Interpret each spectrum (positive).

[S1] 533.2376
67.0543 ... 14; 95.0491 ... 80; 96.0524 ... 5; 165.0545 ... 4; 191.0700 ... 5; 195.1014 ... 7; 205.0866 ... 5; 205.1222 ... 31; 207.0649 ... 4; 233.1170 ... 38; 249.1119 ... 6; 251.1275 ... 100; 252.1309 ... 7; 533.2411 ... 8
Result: The ion is C28H37O10+. tR 4.2 min.
Assigned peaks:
- 67.0543 = C5H7+
- 95.0491 = C6H7O+
- 191.0700 = C11H11O3+
- 195.1014 = C11H15O3+
- 205.0866 = C12H13O3+
- 205.1222 = C13H17O2+
- 233.1170 = C14H17O3+
- 249.1119 = C14H17O4+
- 251.1275 = C14H19O4+
- 533.2411 = C28H37O10+ (precursor)

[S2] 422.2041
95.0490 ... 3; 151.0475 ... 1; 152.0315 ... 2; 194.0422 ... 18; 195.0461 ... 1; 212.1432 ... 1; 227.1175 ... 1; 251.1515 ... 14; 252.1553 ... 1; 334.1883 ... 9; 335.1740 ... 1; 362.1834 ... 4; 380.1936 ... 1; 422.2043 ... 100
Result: Ion C22H29N3NaO4+, likely [M+Na]+ of C22H29N3O4; structure open. tR 4.5 min.
Assigned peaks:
- 95.0490 = C6H7O+
- 151.0475 = C5H8N2NaO2+
- 152.0315 = C5H7NNaO3+
- 194.0422 = C7H9NNaO4+
- 212.1432 = C15H18N+
- 227.1175 = C14H15N2O+
- 251.1515 = C15H20N2Na+
- 334.1883 = C19H25N3NaO+ loss of C3H4O3
- 335.1740 = C21H23N2O2+ loss of CH6NNaO2
- 362.1834 = C20H25N3NaO2+ loss of C2H4O2
- 380.1936 = C20H27N3NaO3+ loss of C2H2O
- 422.2043 = C22H29N3NaO4+ (precursor)
Structure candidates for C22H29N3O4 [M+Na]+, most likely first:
- C=CC(C)(C)c1[nH]c2ccccc2c1CCNC(=O)CCC(NC(C)=O)C(=O)O (in silico): 0.18
- none of these: 0.82

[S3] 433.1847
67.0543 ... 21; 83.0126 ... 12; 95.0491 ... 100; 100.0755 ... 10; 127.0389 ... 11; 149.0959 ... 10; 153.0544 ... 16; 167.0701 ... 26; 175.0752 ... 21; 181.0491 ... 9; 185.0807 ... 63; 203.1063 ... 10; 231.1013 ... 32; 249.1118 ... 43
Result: Ion C23H29O8+, likely [M+H]+ of C23H28O8; structure open. tR 4.2 min.
Assigned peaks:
- 67.0543 = C5H7+
- 83.0126 = C4H3O2+
- 95.0491 = C6H7O+
- 127.0389 = C6H7O3+
- 149.0959 = C10H13O+
- 153.0544 = C8H9O3+
- 167.0701 = C9H11O3+
- 175.0752 = C11H11O2+
- 181.0491 = C9H9O4+
- 185.0807 = C9H13O4+
- 203.1063 = C13H15O2+
- 231.1013 = C14H15O3+
- 249.1118 = C14H17O4+

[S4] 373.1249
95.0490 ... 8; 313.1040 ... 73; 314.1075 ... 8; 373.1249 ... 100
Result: Ion C18H22NaO7+, likely [M+Na]+ of C18H22O7; structure open. tR 4.4 min.
Assigned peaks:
- 95.0490 = C6H7O+
- 313.1040 = C16H18NaO5+ loss of C2H4O2
- 373.1249 = C18H22NaO7+ (precursor)
Structure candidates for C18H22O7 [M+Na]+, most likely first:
- Alterchromanone A, CC(=O)OC(C)CCCC1CC(=O)c2c(CC(=O)O)cc(O)cc2O1: 0.09
- CC(=O)OC1CCCC(C)OC(=O)Cc2cc(O)cc(O)c2C(=O)C1 (in silico): 0.04
- none of these: 0.87

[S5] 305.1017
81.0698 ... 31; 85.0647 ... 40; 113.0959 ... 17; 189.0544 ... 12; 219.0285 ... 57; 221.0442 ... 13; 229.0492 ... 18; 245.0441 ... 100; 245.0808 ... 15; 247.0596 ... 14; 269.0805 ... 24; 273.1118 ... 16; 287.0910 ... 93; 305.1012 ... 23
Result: Ion C16H17O6+, likely [M+H]+ of C16H16O6; structure open. tR 4.2 min.
Assigned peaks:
- 81.0698 = C6H9+
- 85.0647 = C5H9O+
- 189.0544 = C11H9O3+
- 219.0285 = C11H7O5+ loss of C5H10O
- 221.0442 = C11H9O5+ loss of C5H8O
- 229.0492 = C13H9O4+ loss of C3H8O2
- 245.0441 = C13H9O5+ loss of C3H8O
- 245.0808 = C14H13O4+ loss of C2H4O2
- 247.0596 = C13H11O5+ loss of C3H6O
- 269.0805 = C16H13O4+ loss of 2 H2O
- 287.0910 = C16H15O5+ loss of H2O
- 305.1012 = C16H17O6+ (precursor)

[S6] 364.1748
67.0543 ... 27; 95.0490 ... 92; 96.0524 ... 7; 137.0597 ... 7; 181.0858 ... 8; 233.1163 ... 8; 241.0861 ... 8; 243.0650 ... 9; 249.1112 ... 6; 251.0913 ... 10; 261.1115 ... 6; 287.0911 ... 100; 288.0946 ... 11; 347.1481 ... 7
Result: Ion C19H26NO6+, likely [M+NH4]+ of C19H22O6; structure open. tR 4.3 min.
Assigned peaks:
- 67.0543 = C5H7+
- 95.0490 = C6H7O+
- 137.0597 = C8H9O2+
- 181.0858 = C10H13O3+
- 233.1163 = C14H17O3+
- 249.1112 = C14H17O4+
- 251.0913 = C13H15O5+
- 261.1115 = C15H17O4+
- 287.0911 = C16H15O5+ loss of C3H11NO
- 347.1481 = C19H23O6+ loss of NH3

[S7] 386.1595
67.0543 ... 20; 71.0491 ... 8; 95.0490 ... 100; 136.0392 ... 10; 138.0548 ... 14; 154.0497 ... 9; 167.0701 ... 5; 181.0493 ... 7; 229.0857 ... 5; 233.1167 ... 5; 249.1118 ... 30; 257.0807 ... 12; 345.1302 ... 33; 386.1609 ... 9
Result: The ion is C21H24NO6+. tR 4.2 min.
Assigned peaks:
- 67.0543 = C5H7+
- 71.0491 = C4H7O+
- 95.0490 = C6H7O+
- 136.0392 = C7H6NO2+
- 138.0548 = C7H8NO2+
- 154.0497 = C7H8NO3+
- 167.0701 = C9H11O3+
- 181.0493 = C9H9O4+
- 229.0857 = C14H13O3+
- 233.1167 = C14H17O3+
- 249.1118 = C14H17O4+
- 257.0807 = C15H13O4+
- 386.1609 = C21H24NO6+ (precursor)

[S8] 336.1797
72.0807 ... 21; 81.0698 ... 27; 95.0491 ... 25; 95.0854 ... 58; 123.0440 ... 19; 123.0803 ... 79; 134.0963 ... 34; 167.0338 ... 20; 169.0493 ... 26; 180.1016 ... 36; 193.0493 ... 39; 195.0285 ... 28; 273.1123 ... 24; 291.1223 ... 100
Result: The ion is C18H26NO5+. tR 4.4 min.
Assigned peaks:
- 81.0698 = C6H9+
- 95.0491 = C6H7O+
- 95.0854 = C7H11+
- 123.0440 = C7H7O2+
- 123.0803 = C8H11O+
- 167.0338 = C8H7O4+
- 169.0493 = C8H9O4+
- 180.1016 = C10H14NO2+
- 193.0493 = C10H9O4+
- 195.0285 = C9H7O5+
- 273.1123 = C16H17O4+ loss of C2H9NO
- 291.1223 = C16H19O5+ loss of C2H7N

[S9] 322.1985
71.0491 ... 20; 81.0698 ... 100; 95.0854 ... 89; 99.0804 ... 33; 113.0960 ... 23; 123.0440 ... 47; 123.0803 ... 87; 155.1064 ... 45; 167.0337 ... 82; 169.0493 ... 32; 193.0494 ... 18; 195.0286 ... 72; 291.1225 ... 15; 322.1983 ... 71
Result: The ion is C16H29NNaO4+. Another ion of the same compound would help confirm this. tR 4.3 min.
Assigned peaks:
- 71.0491 = C4H7O+
- 81.0698 = C6H9+
- 95.0854 = C7H11+
- 99.0804 = C6H11O+
- 113.0960 = C7H13O+
- 123.0440 = C7H7O2+
- 123.0803 = C8H11O+
- 155.1064 = C9H15O2+
- 169.0493 = C8H9O4+
- 322.1983 = C16H29NNaO4+ (precursor)

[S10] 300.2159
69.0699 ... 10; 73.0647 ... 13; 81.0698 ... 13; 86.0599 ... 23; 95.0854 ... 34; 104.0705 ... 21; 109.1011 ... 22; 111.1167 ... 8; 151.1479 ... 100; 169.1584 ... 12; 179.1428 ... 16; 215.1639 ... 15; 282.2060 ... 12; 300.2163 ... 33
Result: The ion is C16H30NO4+. tR 4.2 min.
Assigned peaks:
- 69.0699 = C5H9+
- 73.0647 = C4H9O+
- 81.0698 = C6H9+
- 86.0599 = C4H8NO+
- 95.0854 = C7H11+
- 104.0705 = C4H10NO2+
- 109.1011 = C8H13+
- 111.1167 = C8H15+
- 151.1479 = C11H19+
- 169.1584 = C11H21O+
- 179.1428 = C12H19O+
- 215.1639 = C12H23O3+ loss of C4H7NO
- 282.2060 = C16H28NO3+ loss of H2O
- 300.2163 = C16H30NO4+ (precursor)

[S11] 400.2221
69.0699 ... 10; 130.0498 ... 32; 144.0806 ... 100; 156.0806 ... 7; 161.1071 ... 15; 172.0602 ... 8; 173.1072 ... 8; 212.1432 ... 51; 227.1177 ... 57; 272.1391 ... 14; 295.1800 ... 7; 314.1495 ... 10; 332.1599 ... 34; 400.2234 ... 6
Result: Ion C22H30N3O4+, likely [M+H]+ of C22H29N3O4; structure open. Likely class: Carboxylic acids and derivatives. tR 4.5 min.
Assigned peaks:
- 69.0699 = C5H9+
- 130.0498 = C5H8NO3+
- 144.0806 = C10H10N+
- 156.0806 = C11H10N+
- 161.1071 = C10H13N2+
- 172.0602 = C7H10NO4+
- 173.1072 = C11H13N2+
- 212.1432 = C15H18N+
- 227.1177 = C14H15N2O+
- 272.1391 = C15H18N3O2+
- 295.1800 = C19H23N2O+
- 314.1495 = C17H20N3O3+ loss of C5H10O
- 332.1599 = C17H22N3O4+ loss of C5H8
- 400.2234 = C22H30N3O4+ (precursor)
Structure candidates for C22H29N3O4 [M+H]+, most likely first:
- C=CC(C)(C)c1[nH]c2ccccc2c1CCNC(=O)CCC(NC(C)=O)C(=O)O (in silico): 0.16
- none of these: 0.84

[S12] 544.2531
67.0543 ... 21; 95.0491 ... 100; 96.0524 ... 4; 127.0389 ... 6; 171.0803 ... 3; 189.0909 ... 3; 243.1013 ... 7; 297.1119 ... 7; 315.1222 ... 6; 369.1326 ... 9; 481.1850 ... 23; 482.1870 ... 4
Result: Ion C29H38NO9+, likely [M+NH4]+ of C29H34O9; structure open. tR 4.4 min.
Assigned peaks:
- 67.0543 = C5H7+
- 95.0491 = C6H7O+
- 127.0389 = C6H7O3+
- 243.1013 = C15H15O3+
- 297.1119 = C18H17O4+
- 315.1222 = C18H19O5+
- 369.1326 = C21H21O6+
- 481.1850 = C27H29O8+ loss of C2H9NO

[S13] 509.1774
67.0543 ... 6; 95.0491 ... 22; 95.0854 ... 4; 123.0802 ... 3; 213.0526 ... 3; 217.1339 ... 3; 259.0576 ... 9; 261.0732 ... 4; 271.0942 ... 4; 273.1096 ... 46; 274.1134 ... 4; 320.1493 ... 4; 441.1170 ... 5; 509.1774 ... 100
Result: Ion C26H30NaO9+, likely [M+Na]+ of C26H30O9; structure open. tR 4.4 min.
Assigned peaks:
- 67.0543 = C5H7+
- 95.0491 = C6H7O+
- 95.0854 = C7H11+
- 123.0802 = C8H11O+
- 213.0526 = C11H10NaO3+
- 259.0576 = C12H12NaO5+
- 261.0732 = C12H14NaO5+
- 271.0942 = C14H16NaO4+
- 273.1096 = C14H18NaO4+
- 509.1774 = C26H30NaO9+ (precursor)

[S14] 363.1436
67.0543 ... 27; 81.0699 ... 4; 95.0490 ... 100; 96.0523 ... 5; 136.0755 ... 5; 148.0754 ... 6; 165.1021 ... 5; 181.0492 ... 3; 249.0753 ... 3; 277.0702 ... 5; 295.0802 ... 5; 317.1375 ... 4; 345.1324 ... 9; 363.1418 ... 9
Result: Ion C19H23O7+, likely [M+H]+ of C19H22O7; structure open. tR 4.2 min.
Assigned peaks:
- 67.0543 = C5H7+
- 95.0490 = C6H7O+
- 277.0702 = C14H13O6+ loss of C5H10O
- 295.0802 = C14H15O7+ loss of C5H8
- 345.1324 = C19H21O6+ loss of H2O
- 363.1418 = C19H23O7+ (precursor)

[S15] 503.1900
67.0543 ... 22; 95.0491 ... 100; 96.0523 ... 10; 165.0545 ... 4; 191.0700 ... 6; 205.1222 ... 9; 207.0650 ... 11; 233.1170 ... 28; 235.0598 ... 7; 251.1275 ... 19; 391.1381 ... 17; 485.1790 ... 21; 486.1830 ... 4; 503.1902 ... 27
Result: The ion is C26H31O10+. tR 4.4 min.
Assigned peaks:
- 67.0543 = C5H7+
- 95.0491 = C6H7O+
- 165.0545 = C9H9O3+
- 191.0700 = C11H11O3+
- 205.1222 = C13H17O2+
- 207.0650 = C11H11O4+
- 233.1170 = C14H17O3+
- 235.0598 = C12H11O5+
- 251.1275 = C14H19O4+
- 391.1381 = C20H23O8+
- 485.1790 = C26H29O9+ loss of H2O
- 503.1902 = C26H31O10+ (precursor)

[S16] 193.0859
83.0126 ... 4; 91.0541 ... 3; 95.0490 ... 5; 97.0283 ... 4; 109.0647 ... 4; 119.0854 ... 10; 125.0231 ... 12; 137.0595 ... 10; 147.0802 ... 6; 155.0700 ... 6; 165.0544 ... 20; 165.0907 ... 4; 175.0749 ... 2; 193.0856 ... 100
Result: The ion is C11H13O3+. tR 4.3 min.
Assigned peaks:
- 83.0126 = C4H3O2+
- 91.0541 = C7H7+
- 95.0490 = C6H7O+ loss of C5H6O2
- 97.0283 = C5H5O2+ loss of C6H8O
- 109.0647 = C7H9O+ loss of C4H4O2
- 119.0854 = C9H11+ loss of C2H2O3
- 125.0231 = C6H5O3+ loss of C5H8
- 137.0595 = C8H9O2+ loss of C3H4O
- 147.0802 = C10H11O+ loss of CH2O2
- 155.0700 = C8H11O3+ loss of C3H2
- 165.0544 = C9H9O3+ loss of C2H4
- 165.0907 = C10H13O2+ loss of CO
- 175.0749 = C11H11O2+ loss of H2O
- 193.0856 = C11H13O3+ (precursor)

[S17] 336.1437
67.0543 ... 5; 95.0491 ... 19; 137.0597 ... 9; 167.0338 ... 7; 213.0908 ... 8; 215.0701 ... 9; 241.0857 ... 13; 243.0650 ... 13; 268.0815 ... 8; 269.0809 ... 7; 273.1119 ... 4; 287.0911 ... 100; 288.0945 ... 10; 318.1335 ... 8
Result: Ion C17H22NO6+, likely [M+NH4]+ of C17H18O6; structure open. tR 4.3 min.
Assigned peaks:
- 67.0543 = C5H7+
- 95.0491 = C6H7O+
- 137.0597 = C8H9O2+
- 167.0338 = C8H7O4+
- 213.0908 = C14H13O2+
- 215.0701 = C13H11O3+
- 241.0857 = C15H13O3+ loss of C2H9NO3
- 243.0650 = C14H11O4+ loss of C3H11NO2
- 268.0815 = C12H14NO6+ loss of C5H8
- 269.0809 = C16H13O4+ loss of CH9NO2
- 287.0911 = C16H15O5+ loss of CH7NO
- 318.1335 = C17H20NO5+ loss of H2O
Structure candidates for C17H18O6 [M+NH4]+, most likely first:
- Oregonensin B, COCC(C=O)=CCCC1=CC(c2cc(O)ccc2O)OC1=O: 0.12
- Clavilactone E, COC1C(C)=CCCC23OC2C(OC3=O)c2c(O)ccc(O)c21: 0.07
- none of these: 0.81

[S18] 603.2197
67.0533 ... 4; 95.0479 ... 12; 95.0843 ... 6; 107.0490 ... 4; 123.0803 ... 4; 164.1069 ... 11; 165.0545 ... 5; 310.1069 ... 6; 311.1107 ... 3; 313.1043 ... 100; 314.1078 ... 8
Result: Unknown. tR 4.4 min.

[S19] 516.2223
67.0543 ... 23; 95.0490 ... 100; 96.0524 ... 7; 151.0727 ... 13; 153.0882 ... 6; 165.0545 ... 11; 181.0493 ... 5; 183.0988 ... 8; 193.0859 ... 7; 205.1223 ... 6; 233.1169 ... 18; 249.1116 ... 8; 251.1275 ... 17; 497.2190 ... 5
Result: Ion C27H34NO9+, likely [M+NH4]+ of C27H30O9; structure open. tR 4.4 min.
Assigned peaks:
- 67.0543 = C5H7+
- 95.0490 = C6H7O+
- 165.0545 = C9H9O3+
- 181.0493 = C9H9O4+
- 193.0859 = C11H13O3+
- 205.1223 = C13H17O2+
- 233.1169 = C14H17O3+
- 249.1116 = C14H17O4+
- 251.1275 = C14H19O4+

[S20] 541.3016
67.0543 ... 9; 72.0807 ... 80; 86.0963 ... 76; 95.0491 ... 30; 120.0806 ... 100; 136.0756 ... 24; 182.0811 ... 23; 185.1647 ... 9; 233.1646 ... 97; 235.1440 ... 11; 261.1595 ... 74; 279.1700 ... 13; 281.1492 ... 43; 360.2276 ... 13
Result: Ion C29H41N4O6+, likely [M+H]+ of C29H40N4O6; structure open. tR 4.3 min.
Assigned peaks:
- 67.0543 = C5H7+
- 72.0807 = C4H10N+
- 86.0963 = C5H12N+
- 95.0491 = C6H7O+
- 120.0806 = C8H10N+
- 136.0756 = C8H10NO+
- 182.0811 = C9H12NO3+
- 185.1647 = C10H21N2O+
- 233.1646 = C14H21N2O+
- 235.1440 = C13H19N2O2+
- 261.1595 = C15H21N2O2+
- 279.1700 = C15H23N2O3+
- 281.1492 = C14H21N2O4+
- 360.2276 = C20H30N3O3+
Structure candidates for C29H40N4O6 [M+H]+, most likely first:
- CCC(C)C(N)C(=O)NC(Cc1ccccc1)C(=O)NC(C(=O)NC(Cc1ccc(O)cc1)C(=O)O)C(C)C (in silico): 0.17
- none of these: 0.83

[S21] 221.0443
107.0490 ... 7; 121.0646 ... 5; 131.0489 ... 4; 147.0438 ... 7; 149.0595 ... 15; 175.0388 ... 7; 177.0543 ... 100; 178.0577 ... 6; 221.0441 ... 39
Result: The ion is C11H9O5+. tR 4.4 min.
Assigned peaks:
- 107.0490 = C7H7O+
- 121.0646 = C8H9O+ loss of C3O4
- 131.0489 = C9H7O+ loss of C2H2O4
- 147.0438 = C9H7O2+ loss of C2H2O3
- 149.0595 = C9H9O2+ loss of C2O3
- 175.0388 = C10H7O3+ loss of CH2O2
- 177.0543 = C10H9O3+ loss of CO2
- 221.0441 = C11H9O5+ (precursor)

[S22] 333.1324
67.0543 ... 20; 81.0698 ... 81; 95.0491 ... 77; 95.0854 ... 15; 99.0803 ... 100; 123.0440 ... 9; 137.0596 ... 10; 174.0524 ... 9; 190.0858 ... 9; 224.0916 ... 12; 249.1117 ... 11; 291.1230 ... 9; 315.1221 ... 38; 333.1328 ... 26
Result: The ion is C18H21O6+. tR 4.3 min.
Assigned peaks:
- 67.0543 = C5H7+
- 81.0698 = C6H9+
- 95.0491 = C6H7O+
- 95.0854 = C7H11+
- 99.0803 = C6H11O+
- 123.0440 = C7H7O2+
- 137.0596 = C8H9O2+
- 249.1117 = C14H17O4+ loss of C4H4O2
- 291.1230 = C16H19O5+ loss of C2H2O
- 315.1221 = C18H19O5+ loss of H2O
- 333.1328 = C18H21O6+ (precursor)

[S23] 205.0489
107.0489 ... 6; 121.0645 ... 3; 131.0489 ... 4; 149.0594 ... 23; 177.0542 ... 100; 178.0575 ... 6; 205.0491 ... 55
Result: The ion is C11H9O4+. tR 4.4 min.
Assigned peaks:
- 107.0489 = C7H7O+ loss of C4H2O3
- 131.0489 = C9H7O+ loss of C2H2O3
- 149.0594 = C9H9O2+ loss of C2O2
- 177.0542 = C10H9O3+ loss of CO
- 205.0491 = C11H9O4+ (precursor)

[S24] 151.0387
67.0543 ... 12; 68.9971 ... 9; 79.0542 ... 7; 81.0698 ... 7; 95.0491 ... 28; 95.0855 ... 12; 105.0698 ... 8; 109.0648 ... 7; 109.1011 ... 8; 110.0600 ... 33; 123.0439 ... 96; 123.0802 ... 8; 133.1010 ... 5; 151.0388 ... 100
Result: The ion is C8H7O3+. tR 4.2 min.
Assigned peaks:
- 67.0543 = C5H7+ loss of C3O3
- 68.9971 = C3HO2+ loss of C5H6O
- 79.0542 = C6H7+ loss of C2O3
- 95.0491 = C6H7O+ loss of C2O2
- 123.0439 = C7H7O2+ loss of CO
- 151.0388 = C8H7O3+ (precursor)

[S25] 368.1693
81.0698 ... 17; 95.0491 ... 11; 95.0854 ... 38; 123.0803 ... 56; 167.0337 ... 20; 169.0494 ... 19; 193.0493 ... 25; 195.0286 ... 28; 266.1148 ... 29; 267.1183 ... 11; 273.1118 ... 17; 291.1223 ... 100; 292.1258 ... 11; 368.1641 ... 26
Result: Ion C18H26NO7+, likely [M+NH4]+ of C18H22O7; structure open. tR 4.5 min.
Assigned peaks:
- 81.0698 = C6H9+
- 95.0491 = C6H7O+
- 95.0854 = C7H11+
- 123.0803 = C8H11O+
- 167.0337 = C8H7O4+
- 169.0494 = C8H9O4+
- 193.0493 = C10H9O4+
- 195.0286 = C9H7O5+
- 266.1148 = C14H18O5+•
- 273.1118 = C16H17O4+ loss of C2H9NO3
- 291.1223 = C16H19O5+ loss of C2H7NO2
Structure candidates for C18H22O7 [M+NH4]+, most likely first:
- CC(=O)OC1CCCC(C)OC(=O)Cc2cc(O)cc(O)c2C(=O)C1 (in silico): 0.15
- Alterchromanone A, CC(=O)OC(C)CCCC1CC(=O)c2c(CC(=O)O)cc(O)cc2O1: 0.06
- none of these: 0.79

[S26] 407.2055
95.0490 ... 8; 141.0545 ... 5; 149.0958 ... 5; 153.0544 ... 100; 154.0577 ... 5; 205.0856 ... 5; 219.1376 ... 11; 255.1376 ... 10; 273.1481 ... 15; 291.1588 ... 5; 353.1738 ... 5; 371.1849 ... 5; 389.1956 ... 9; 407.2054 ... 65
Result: Ion C22H31O7+, likely [M+H]+ of C22H30O7; structure open. tR 4.2 min.
Assigned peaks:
- 95.0490 = C6H7O+
- 141.0545 = C7H9O3+
- 149.0958 = C10H13O+
- 153.0544 = C8H9O3+
- 205.0856 = C12H13O3+
- 219.1376 = C14H19O2+
- 255.1376 = C17H19O2+
- 273.1481 = C17H21O3+
- 291.1588 = C17H23O4+
- 353.1738 = C22H25O4+ loss of 3 H2O
- 371.1849 = C22H27O5+ loss of 2 H2O
- 389.1956 = C22H29O6+ loss of H2O
- 407.2054 = C22H31O7+ (precursor)

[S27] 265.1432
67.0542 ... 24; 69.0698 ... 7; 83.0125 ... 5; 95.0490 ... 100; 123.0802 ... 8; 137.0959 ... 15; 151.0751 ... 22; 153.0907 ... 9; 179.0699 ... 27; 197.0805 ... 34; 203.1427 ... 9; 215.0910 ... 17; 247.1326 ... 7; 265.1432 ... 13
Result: The ion is C15H21O4+. tR 4.5 min.
Assigned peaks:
- 67.0542 = C5H7+
- 69.0698 = C5H9+
- 83.0125 = C4H3O2+
- 95.0490 = C6H7O+
- 123.0802 = C8H11O+
- 137.0959 = C9H13O+
- 151.0751 = C9H11O2+
- 153.0907 = C9H13O2+
- 179.0699 = C10H11O3+ loss of C5H10O
- 197.0805 = C10H13O4+ loss of C5H8
- 203.1427 = C14H19O+ loss of CH2O3
- 247.1326 = C15H19O3+ loss of H2O
- 265.1432 = C15H21O4+ (precursor)

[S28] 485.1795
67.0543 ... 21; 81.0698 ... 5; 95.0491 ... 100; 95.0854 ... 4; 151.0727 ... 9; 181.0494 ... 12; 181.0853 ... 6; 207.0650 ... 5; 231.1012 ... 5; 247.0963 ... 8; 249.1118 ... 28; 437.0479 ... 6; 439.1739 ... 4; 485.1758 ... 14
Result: The ion is C26H29O9+. tR 4.2 min.
Assigned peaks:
- 67.0543 = C5H7+
- 81.0698 = C6H9+
- 95.0491 = C6H7O+
- 95.0854 = C7H11+
- 181.0494 = C9H9O4+
- 181.0853 = C10H13O3+
- 207.0650 = C11H11O4+
- 231.1012 = C14H15O3+
- 247.0963 = C14H15O4+
- 249.1118 = C14H17O4+
- 439.1739 = C25H27O7+ loss of CH2O2
- 485.1758 = C26H29O9+ (precursor)

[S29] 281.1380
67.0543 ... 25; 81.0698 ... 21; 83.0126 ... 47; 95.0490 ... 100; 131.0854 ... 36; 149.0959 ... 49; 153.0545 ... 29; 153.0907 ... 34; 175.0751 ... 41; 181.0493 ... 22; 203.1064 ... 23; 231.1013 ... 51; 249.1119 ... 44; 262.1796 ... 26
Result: Ion C15H21O5+, likely [M+H]+ of C15H20O5; structure open. tR 4.2 min.
Assigned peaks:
- 67.0543 = C5H7+
- 81.0698 = C6H9+
- 83.0126 = C4H3O2+
- 95.0490 = C6H7O+
- 131.0854 = C10H11+
- 149.0959 = C10H13O+
- 153.0545 = C8H9O3+
- 153.0907 = C9H13O2+
- 175.0751 = C11H11O2+
- 181.0493 = C9H9O4+
- 203.1064 = C13H15O2+ loss of C2H6O3
- 231.1013 = C14H15O3+ loss of CH6O2
- 249.1119 = C14H17O4+ loss of CH4O

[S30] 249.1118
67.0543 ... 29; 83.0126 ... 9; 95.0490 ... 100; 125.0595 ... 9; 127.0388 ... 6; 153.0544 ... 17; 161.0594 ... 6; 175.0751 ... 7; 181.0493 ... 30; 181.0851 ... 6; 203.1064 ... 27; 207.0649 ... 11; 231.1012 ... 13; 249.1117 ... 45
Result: The ion is C14H17O4+. tR 4.5 min.
Assigned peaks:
- 67.0543 = C5H7+
- 83.0126 = C4H3O2+
- 95.0490 = C6H7O+
- 125.0595 = C7H9O2+
- 127.0388 = C6H7O3+
- 153.0544 = C8H9O3+ loss of C6H8O
- 161.0594 = C10H9O2+ loss of C4H8O2
- 175.0751 = C11H11O2+ loss of C3H6O2
- 181.0493 = C9H9O4+ loss of C5H8
- 181.0851 = C10H13O3+ loss of C4H4O
- 203.1064 = C13H15O2+ loss of CH2O2
- 207.0649 = C11H11O4+ loss of C3H6
- 231.1012 = C14H15O3+ loss of H2O
- 249.1117 = C14H17O4+ (precursor)

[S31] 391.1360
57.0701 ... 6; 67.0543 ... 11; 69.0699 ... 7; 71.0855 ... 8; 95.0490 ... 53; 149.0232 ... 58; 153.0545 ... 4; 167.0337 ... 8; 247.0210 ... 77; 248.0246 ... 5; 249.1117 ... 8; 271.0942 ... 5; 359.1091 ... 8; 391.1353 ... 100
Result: Ion C18H24NaO8+, likely [M+Na]+ of C18H24O8; structure open. tR 4.2 min.
Assigned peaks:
- 57.0701 = C4H9+
- 67.0543 = C5H7+
- 69.0699 = C5H9+
- 71.0855 = C5H11+
- 95.0490 = C6H7O+
- 149.0232 = C8H5O3+
- 153.0545 = C8H9O3+
- 167.0337 = C8H7O4+
- 247.0210 = C10H8NaO6+
- 249.1117 = C14H17O4+
- 271.0942 = C14H16NaO4+
- 359.1091 = C17H20NaO7+ loss of CH4O
- 391.1353 = C18H24NaO8+ (precursor)

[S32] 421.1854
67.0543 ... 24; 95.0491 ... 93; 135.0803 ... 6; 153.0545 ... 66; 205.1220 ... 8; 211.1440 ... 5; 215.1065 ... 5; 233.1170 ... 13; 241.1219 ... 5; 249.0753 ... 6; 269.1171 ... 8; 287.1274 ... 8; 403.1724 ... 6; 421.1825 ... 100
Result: No confident match or formula. tR 4.3 min.

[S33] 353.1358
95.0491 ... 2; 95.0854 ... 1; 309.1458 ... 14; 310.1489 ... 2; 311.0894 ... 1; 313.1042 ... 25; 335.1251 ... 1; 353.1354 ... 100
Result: Ion C19H22NaO5+, likely [M+Na]+ of C19H22O5; structure open. tR 4.4 min.
Assigned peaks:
- 95.0491 = C6H7O+
- 309.1458 = C18H22NaO3+ loss of CO2
- 313.1042 = C16H18NaO5+ loss of C3H4
- 353.1354 = C19H22NaO5+ (precursor)

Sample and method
Species named by the depositors: Alternaria
MS platform: Q Exactive
Preparation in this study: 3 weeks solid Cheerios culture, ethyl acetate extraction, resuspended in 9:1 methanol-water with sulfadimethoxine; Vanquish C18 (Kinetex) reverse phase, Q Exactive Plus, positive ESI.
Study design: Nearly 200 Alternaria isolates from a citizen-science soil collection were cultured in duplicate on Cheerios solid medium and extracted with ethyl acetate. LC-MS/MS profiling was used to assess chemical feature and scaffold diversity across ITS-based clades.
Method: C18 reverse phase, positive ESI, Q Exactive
Material: fungal culture extract
Time: 3 weeks
Extract: ethyl acetate
Dataset: Chemical and Genetic Fungal Diversity
